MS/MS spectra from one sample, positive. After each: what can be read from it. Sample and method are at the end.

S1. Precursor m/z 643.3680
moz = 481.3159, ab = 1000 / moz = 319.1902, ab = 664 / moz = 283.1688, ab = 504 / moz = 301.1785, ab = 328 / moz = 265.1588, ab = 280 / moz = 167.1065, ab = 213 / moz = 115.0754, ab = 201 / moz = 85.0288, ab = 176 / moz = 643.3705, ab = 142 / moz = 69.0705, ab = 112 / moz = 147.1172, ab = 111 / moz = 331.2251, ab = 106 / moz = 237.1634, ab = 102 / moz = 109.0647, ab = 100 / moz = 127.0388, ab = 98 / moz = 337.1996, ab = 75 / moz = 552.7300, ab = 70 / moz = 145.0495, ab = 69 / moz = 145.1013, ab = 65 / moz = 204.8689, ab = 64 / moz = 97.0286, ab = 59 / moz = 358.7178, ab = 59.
Likely formula C33H54O12 ([M+H]+, ion C33H55O12+). Retention time: 4.2 min.
Fragment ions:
  643.3705 C33H55O12+ precursor
  481.3159 C27H45O7+ (loss of C6H10O5)
  319.1902 C19H27O4+
  283.1688 C19H23O2+
  265.1588 C19H21O+
  237.1634 C18H21+
  167.1065 C10H15O2+
  147.1172 C11H15+
  145.1013 C11H13+
  145.0495 C6H9O4+
  127.0388 C6H7O3+
  115.0754 C6H11O2+
  109.0647 C7H9O+
  97.0286 C5H5O2+
  85.0288 C4H5O2+
  69.0705 C5H9+

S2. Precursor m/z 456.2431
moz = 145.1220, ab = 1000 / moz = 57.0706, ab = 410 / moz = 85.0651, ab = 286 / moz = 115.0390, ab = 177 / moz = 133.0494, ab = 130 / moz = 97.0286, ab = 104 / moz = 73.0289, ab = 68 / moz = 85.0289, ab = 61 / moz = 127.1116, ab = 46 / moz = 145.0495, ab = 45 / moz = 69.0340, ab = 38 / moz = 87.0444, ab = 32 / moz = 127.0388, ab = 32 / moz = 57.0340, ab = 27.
Likely formula C19H34O11 ([M+NH4]+, ion C19H38NO11+). Likely class: Fatty Acyls. Retention time: 4.2 min.
Fragment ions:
  145.1220 C8H17O2+
  145.0495 C6H9O4+
  133.0494 C5H9O4+
  127.1116 C8H15O+
  115.0390 C5H7O3+
  97.0286 C5H5O2+
  85.0651 C5H9O+
  85.0289 C4H5O2+
  73.0289 C3H5O2+
  57.0706 C4H9+

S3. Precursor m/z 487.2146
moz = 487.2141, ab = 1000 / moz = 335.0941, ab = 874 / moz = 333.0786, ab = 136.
The ion is C21H36NaO11+. Retention time: 4.4 min.
Chance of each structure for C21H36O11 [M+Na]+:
  C=CC(C)(CCC=C(C)CO)OC1OC(COC2OCC(O)C(O)C2O)C(O)C(O)C1O (23%)
  C=CC(C)(CCC=C(C)CO)OC1OC(COC2OCC(O)(CO)C2O)C(O)C(O)C1O (4%)
  none of these (73%)
Fragment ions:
  487.2141 C21H36NaO11+ precursor
  335.0941 C11H20NaO10+ (loss of C10H16O)
  333.0786 C11H18NaO10+ (loss of C10H18O)

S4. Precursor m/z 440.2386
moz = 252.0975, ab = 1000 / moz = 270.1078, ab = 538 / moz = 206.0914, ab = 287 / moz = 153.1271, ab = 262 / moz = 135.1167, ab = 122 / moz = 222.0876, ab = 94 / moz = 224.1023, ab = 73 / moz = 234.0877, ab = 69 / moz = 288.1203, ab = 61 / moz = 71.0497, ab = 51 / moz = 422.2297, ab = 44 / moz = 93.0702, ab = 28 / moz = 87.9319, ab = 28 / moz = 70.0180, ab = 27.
Ion formula probably C21H34N3O7+. Retention time: 4.4 min.
Fragment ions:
  270.1078 C11H16N3O5+ (loss of C10H18O2)
  252.0975 C11H14N3O4+ (loss of C10H20O3)
  234.0877 C11H12N3O3+
  224.1023 C10H14N3O3+
  222.0876 C10H12N3O3+
  206.0914 C10H12N3O2+
  153.1271 C10H17O+
  135.1167 C10H15+
  71.0497 C4H7O+

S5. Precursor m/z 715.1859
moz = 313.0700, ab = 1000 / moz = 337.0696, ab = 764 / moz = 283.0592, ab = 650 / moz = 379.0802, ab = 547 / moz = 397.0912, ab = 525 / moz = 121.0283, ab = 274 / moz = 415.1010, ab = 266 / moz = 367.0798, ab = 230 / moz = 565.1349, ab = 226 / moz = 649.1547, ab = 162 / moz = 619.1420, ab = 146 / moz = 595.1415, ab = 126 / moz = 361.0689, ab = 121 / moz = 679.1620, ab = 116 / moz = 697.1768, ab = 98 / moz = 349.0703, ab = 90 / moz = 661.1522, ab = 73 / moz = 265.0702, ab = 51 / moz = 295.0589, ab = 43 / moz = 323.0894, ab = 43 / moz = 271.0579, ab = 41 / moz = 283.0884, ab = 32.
Likely formula C34H34O17 ([M+H]+, ion C34H35O17+). Likely class: Flavonoids. Retention time: 4.5 min.
Chance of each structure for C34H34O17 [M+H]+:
  O=C(OCC1OC(OC2C(c3c(O)cc4oc(-c5ccc(O)cc5)cc(=O)c4c3O)OC(CO)C(O)C2O)C(O)C(O)C1O)c1ccc(O)cc1 (in silico) (15%)
  O=C(OCC1OC(Oc2cc3oc(-c4ccc(O)cc4)cc(=O)c3c(O)c2C2OC(CO)C(O)C(O)C2O)C(O)C(O)C1O)c1ccc(O)cc1 (in silico) (6%)
  none of these (79%)
Fragment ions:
  697.1768 C34H33O16+ (loss of H2O)
  649.1547 C33H29O14+ (loss of CH6O3)
  565.1349 C29H25O12+ (loss of C5H10O5)
  415.1010 C21H19O9+
  397.0912 C21H17O8+
  379.0802 C21H15O7+
  349.0703 C20H13O6+
  337.0696 C19H13O6+
  313.0700 C17H13O6+
  295.0589 C17H11O5+
  283.0592 C16H11O5+
  265.0702 C13H13O6+
  121.0283 C7H5O2+

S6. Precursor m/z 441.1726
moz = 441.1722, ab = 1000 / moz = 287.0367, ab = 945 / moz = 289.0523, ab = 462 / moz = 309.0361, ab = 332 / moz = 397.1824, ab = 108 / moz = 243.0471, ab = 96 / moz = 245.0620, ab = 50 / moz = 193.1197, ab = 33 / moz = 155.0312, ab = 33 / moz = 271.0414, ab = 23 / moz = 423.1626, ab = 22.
Likely formula C19H30O10 ([M+Na]+, ion C19H30NaO10+). Retention time: 4.5 min.
Fragment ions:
  441.1722 C19H30NaO10+ precursor
  397.1824 C18H30NaO8+ (loss of CO2)
  289.0523 C9H14NaO9+ (loss of C10H16O)
  287.0367 C9H12NaO9+ (loss of C10H18O)
  243.0471 C8H12NaO7+ (loss of C11H18O3)

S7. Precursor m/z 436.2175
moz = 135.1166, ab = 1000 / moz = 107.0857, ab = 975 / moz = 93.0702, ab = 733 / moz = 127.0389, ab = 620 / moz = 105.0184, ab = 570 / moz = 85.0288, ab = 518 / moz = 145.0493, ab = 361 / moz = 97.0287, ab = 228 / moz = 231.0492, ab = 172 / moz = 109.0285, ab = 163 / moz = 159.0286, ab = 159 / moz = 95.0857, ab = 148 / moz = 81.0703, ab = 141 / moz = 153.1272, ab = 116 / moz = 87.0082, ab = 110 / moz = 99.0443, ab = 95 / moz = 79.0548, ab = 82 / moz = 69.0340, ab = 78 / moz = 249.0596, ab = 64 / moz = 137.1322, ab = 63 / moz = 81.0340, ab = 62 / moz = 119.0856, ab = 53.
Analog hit: 2-[(2E)-4-hydroxy-3,7-dimethylocta-2,6-dienoxy]-6-(hydroxymethyl)oxane-3,4,5-triol | CC(C)=CCC(O)C(C)=CCOC1OC(CO)C(O)C(O)C1O | [M+NH4]+ | delta +86.0004 | +C3H2O3. So [M+NH4]+ of C19H30O10. The formula is firmer than the structure. Retention time: 4.5 min.
Fragment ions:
  249.0596 C9H13O8+ (loss of C10H21NO2)
  231.0492 C9H11O7+
  159.0286 C6H7O5+
  153.1272 C10H17O+
  145.0493 C6H9O4+
  137.1322 C10H17+
  135.1166 C10H15+
  127.0389 C6H7O3+
  119.0856 C9H11+
  109.0285 C6H5O2+
  107.0857 C8H11+
  97.0287 C5H5O2+
  95.0857 C7H11+
  93.0702 C7H9+
  85.0288 C4H5O2+
  81.0703 C6H9+
  81.0340 C5H5O+
  79.0548 C6H7+
  69.0340 C4H5O+

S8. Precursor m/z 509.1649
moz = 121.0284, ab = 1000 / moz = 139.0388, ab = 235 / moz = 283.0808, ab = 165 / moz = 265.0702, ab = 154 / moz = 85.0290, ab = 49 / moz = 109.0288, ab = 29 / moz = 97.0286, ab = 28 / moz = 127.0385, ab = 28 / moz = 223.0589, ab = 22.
The ion is C24H29O12+. Retention time: 4.6 min.
Fragment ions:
  283.0808 C13H15O7+
  265.0702 C13H13O6+
  139.0388 C7H7O3+
  121.0284 C7H5O2+
  85.0290 C4H5O2+

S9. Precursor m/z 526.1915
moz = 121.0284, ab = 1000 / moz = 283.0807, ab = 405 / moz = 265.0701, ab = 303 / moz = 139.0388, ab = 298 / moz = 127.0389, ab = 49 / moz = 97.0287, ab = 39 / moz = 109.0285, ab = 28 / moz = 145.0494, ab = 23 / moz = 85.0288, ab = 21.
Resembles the [M+NH4]+ spectrum of GG-DMC (COc1cc(C2OC3C(OC2CO)OC(COC(=O)c2cc(O)c(O)c(O)c2)C(O)C3O)cc(OC)c1O, m/z 558.1817); the precursor differs by -O2. So [M+NH4]+ of C24H28O12. Likely change: two oxygens fewer. The link is tentative. Retention time: 4.6 min.
Fragment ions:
  283.0807 C13H15O7+
  265.0701 C13H13O6+
  145.0494 C6H9O4+
  139.0388 C7H7O3+
  127.0389 C6H7O3+
  121.0284 C7H5O2+
  109.0285 C6H5O2+
  97.0287 C5H5O2+
  85.0288 C4H5O2+

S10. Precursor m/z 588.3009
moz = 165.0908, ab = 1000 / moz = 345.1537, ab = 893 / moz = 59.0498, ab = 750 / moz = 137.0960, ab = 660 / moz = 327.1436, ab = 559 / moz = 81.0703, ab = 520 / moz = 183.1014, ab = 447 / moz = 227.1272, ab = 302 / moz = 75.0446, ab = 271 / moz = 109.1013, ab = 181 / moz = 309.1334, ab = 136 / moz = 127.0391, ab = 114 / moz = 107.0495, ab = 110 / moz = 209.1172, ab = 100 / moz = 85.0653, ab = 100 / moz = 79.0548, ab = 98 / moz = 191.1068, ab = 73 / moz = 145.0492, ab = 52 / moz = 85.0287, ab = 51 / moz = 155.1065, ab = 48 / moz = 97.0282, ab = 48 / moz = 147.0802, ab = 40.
Likely formula C28H42O12 ([M+NH4]+, ion C28H46NO12+). Retention time: 4.6 min.
Fragment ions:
  345.1537 C16H25O8+
  327.1436 C16H23O7+
  309.1334 C16H21O6+
  227.1272 C12H19O4+
  209.1172 C12H17O3+
  191.1068 C12H15O2+
  183.1014 C10H15O3+
  165.0908 C10H13O2+
  155.1065 C9H15O2+
  145.0492 C6H9O4+
  137.0960 C9H13O+
  127.0391 C6H7O3+
  109.1013 C8H13+
  107.0495 C7H7O+
  97.0282 C5H5O2+
  85.0653 C5H9O+
  85.0287 C4H5O2+
  81.0703 C6H9+
  79.0548 C6H7+
  75.0446 C3H7O2+
  59.0498 C3H7O+

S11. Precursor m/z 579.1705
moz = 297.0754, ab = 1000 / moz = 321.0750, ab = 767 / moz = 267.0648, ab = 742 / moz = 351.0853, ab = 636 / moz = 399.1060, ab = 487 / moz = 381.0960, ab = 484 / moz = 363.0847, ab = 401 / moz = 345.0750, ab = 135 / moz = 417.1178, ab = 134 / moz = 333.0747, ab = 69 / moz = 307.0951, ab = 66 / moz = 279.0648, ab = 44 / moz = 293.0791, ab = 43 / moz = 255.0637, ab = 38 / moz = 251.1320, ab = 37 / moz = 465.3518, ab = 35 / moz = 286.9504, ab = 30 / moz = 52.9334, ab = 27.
Likely formula C27H30O14 ([M+H]+, ion C27H31O14+). Retention time: 4.6 min.
Fragment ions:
  417.1178 C21H21O9+ (loss of C6H10O5)
  399.1060 C21H19O8+ (loss of C6H12O6)
  381.0960 C21H17O7+ (loss of C6H14O7)
  351.0853 C20H15O6+
  321.0750 C19H13O5+
  297.0754 C17H13O5+
  279.0648 C17H11O4+
  267.0648 C16H11O4+

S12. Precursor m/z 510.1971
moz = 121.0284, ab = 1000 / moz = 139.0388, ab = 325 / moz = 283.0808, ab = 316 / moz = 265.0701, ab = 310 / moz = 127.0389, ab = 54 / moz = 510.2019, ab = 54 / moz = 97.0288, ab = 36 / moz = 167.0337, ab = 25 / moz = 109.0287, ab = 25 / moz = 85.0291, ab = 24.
Likely formula C24H28O11 ([M+NH4]+, ion C24H32NO11+). Retention time: 4.6 min.
Fragment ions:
  510.2019 C24H32NO11+ precursor
  283.0808 C13H15O7+
  265.0701 C13H13O6+
  139.0388 C7H7O3+
  127.0389 C6H7O3+
  121.0284 C7H5O2+

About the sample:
Species: Plectranthus bipinnatus
Acquired on: Orbitrap Fusion
Material: stem
Setting: botanical garden, adult live plants
Dataset: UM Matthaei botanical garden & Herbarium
